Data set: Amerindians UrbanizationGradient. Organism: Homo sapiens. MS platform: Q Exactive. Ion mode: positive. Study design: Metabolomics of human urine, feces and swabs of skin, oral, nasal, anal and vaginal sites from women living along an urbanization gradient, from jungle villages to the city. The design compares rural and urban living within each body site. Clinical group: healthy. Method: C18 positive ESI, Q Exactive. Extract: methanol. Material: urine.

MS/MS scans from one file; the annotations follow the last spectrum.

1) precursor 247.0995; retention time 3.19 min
79.0544 5 C6H7+
91.0542 9 C7H7+
93.0699 22 C7H9+
107.0855 5 C8H11+
117.0699 100 C9H9+
119.0855 4 C9H11+
121.0648 9 C8H9O+
135.0804 45 C9H11O+
139.0753 10 C8H11O2+
153.0910 12 C9H13O2+
163.0754 19 C10H11O2+
165.0733 4 C10H13S+
169.0682 35 C9H13OS+
181.0859 18 C10H13O3+
183.0838 32 C10H15OS+
187.0786 6 C9H15O2S+
199.0964 7 C10H15O4+
211.0788 60 C11H15O2S+
2) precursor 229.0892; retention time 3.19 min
79.0544 11 C6H7+
81.0700 7 C6H9+
85.0285 6 C4H5O2+
91.0542 9 C7H7+
93.0699 36 C7H9+
107.0491 12 C7H7O+
107.0855 18 C8H11+
117.0699 100 C9H9+
121.0648 22 C8H9O+
135.0804 92 C9H11O+
145.0648 11 C10H9O+
147.1168 7 C11H15+
153.0910 10 C9H13O2+
163.0754 64 C10H11O2+
169.0681 38 C9H13OS+
181.0858 26 C10H13O3+
183.0838 45 C10H15OS+
211.0788 80 C11H15O2S+
3) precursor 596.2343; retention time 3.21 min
137.0597 57 C8H9O2+
143.0491 10 C10H7O+
175.0754 100 C11H11O2+
181.0859 29 C10H13O3+
187.0753 25 C12H11O2+
189.0909 9 C12H13O2+
204.0781 14 C12H12O3+•
205.0860 29 C12H13O3+
219.1017 58 C13H15O3+
231.1016 19 C14H15O3+
235.0965 15 C13H15O4+
249.1121 9 C14H17O4+
261.1121 8 C15H17O4+
279.1223 14 C15H19O5+
314.1141 11 C18H18O5+•
355.1542 9 C21H23O5+
367.1540 16 C22H23O5+
385.1647 20 C22H25O6+
4) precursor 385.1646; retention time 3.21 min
59.0496 79 C3H7O+
117.0910 29 C6H13O2+
137.0598 94 C8H9O2+
181.0859 59 C10H13O3+
202.0988 22 C13H14O2+•
231.1017 57 C14H15O3+
261.1123 32 C15H17O4+
284.1036 23 C17H16O4+•
299.0904 37 C17H15O5+
314.1142 100 C18H18O5+•
315.1208 25
321.1118 25 C20H17O4+
324.1354 25 C20H20O4+•
335.1274 20 C21H19O4+
336.1353 50 C21H20O4+•
340.1306 29 C20H20O5+•
367.1541 55 C22H23O5+
385.1614 26 C22H25O6+ precursor
5) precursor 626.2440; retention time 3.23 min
76.0396 7
81.0337 10 C5H5O+
167.0703 38 C9H11O3+
173.0597 16 C11H9O2+
181.0859 33 C10H13O3+
190.0623 17 C11H10O3+•
204.0781 15 C12H12O3+•
205.0860 100 C12H13O3+
217.0861 24 C13H13O3+
219.1017 56 C13H15O3+
231.1017 13 C14H15O3+
235.0966 21 C13H15O4+
265.1068 15 C14H17O5+
338.2556 7
344.1256 20 C19H20O6+•
397.1647 20 C23H25O6+
413.2880 13
415.1752 20 C23H27O7+
6) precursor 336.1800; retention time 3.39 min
76.0396 3
81.0700 6 C6H9+
85.0285 12 C4H5O2+
95.0856 4
107.0855 3
109.1012 2
121.1011 2
133.1012 3
137.0960 2
138.0914 3
145.1011 2
147.1170 3
165.0911 100 C10H13O2+
166.0952 4
184.0968 9 C9H14NO3+
243.1378 4 C16H19O2+
261.1483 13 C16H21O3+
336.1802 4 C18H26NO5+ precursor
7) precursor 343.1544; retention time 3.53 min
81.0701 7 C6H9+
105.0699 7 C8H9+
107.0492 12 C7H7O+
121.0649 4
123.1168 7 C9H15+
133.0648 100 C9H9O+
134.0681 4
141.1274 5 C9H17O+
145.0648 13 C10H9O+
151.0754 47 C9H11O2+
177.0911 13 C11H13O2+
189.0910 4 C12H13O2+
193.0859 52 C11H13O3+
205.0858 4
279.1375 6 C19H19O2+
307.1322 15 C20H19O3+
325.1432 38 C20H21O4+
343.1541 18 C20H23O5+ precursor
8) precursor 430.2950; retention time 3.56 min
76.0396 33 C2H6NO2+
81.0701 32 C6H9+
95.0855 36 C7H11+
105.0699 30 C8H9+
107.0856 36 C8H11+
121.1012 29 C9H13+
145.1012 80 C11H13+
159.1170 53 C12H15+
161.1325 37 C12H17+
193.1224 76 C12H17O2+
201.1637 50 C15H21+
215.1795 29 C16H23+
253.1432 32
309.2570 100
337.2523 56 C24H33O+
355.2635 63 C24H35O2+
412.2856 36
430.2953 56 C26H40NO4+ precursor

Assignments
1 (247.0995): Ion C11H19O4S+, likely [M+H]+ of C11H18O4S; structure open.
2 (229.0892): Composition C11H17O3S+; not identified further.
3 (596.2343): Ion C28H38NO13+, likely [M+NH4]+ of C28H34O13; structure open.
Candidates for C28H34O13 [M+NH4]+, with the chance of each: COc1cc(C2OCC3C(c4cc(OC)c(OC)c(OC)c4)OCC23)ccc1OC1OC(C(=O)O)C(O)C(O)C1O (in silico) (0.20) | none of these (0.80)
4 (385.1646): Composition C22H25O6+; not identified further.
5 (626.2440): Ion C29H40NO14+, likely [M+NH4]+ of C29H36O14; structure open. Likely class: Lignan glycosides.
6 (336.1800): Composition C18H26NO5+; not identified further. Likely class: Carboxylic acids and derivatives.
7 (343.1544): Composition C20H23O5+; not identified further.
8 (430.2950): Level 3: related to the [M+H-2H2O]+ ion of Glycoursodeoxycholic acid, CC(CCC(=O)NCC(=O)O)C1CCC2C3C(O)CC4CC(O)CCC4(C)C3CCC12C, with +O (+15.9949 Da). Ion formula C26H40NO4+. The link is tentative.
